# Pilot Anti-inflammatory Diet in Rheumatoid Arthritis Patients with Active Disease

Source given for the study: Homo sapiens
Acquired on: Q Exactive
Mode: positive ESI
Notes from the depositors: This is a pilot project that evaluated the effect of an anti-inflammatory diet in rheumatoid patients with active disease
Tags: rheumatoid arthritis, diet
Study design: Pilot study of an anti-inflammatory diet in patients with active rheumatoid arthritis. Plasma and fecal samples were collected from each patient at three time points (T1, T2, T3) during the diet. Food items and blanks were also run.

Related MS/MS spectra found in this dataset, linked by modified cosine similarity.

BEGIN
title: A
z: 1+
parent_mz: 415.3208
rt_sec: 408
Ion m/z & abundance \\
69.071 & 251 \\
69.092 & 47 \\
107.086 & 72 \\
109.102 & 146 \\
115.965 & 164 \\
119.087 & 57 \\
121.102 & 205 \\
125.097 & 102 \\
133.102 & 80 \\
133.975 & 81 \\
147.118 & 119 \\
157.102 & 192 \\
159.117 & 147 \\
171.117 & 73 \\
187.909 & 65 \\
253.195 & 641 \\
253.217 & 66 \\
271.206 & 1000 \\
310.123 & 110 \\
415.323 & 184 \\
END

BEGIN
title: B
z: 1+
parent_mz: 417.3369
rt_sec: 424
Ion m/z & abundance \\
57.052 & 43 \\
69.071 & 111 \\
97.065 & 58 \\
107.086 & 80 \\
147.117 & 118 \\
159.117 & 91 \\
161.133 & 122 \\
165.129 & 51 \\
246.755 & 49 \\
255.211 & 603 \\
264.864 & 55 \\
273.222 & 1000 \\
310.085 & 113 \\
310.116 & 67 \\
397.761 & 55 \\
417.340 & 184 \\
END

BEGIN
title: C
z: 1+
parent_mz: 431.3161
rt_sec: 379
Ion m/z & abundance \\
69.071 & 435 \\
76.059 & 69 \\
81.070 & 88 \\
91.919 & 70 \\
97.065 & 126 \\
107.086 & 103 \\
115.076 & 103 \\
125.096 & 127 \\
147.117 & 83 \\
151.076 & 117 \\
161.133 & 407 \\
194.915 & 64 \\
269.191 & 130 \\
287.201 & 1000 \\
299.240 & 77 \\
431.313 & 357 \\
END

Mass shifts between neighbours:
B = A +H2 (2.016)
C = B +O -H2 (13.979)

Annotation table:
A: C27H42O3, [M+H]+: diosgenin or an isomer (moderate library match). CC1CCC2(OC1)OC1CC3C4CC=C5CC(O)CCC5(C)C4CCC3(C)C1C2C. Belongs to Lipids and lipid-like molecules / Prenol lipids.
B: C27H44O3, [M+H]+: Tigogenin or an isomer (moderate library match). CC1CCC2(OC1)OC1CC3C4CCC5CC(O)CCC5(C)C4CCC3(C)C1C2C. Belongs to Prenol lipids.
C: The ion is C27H43O4+.
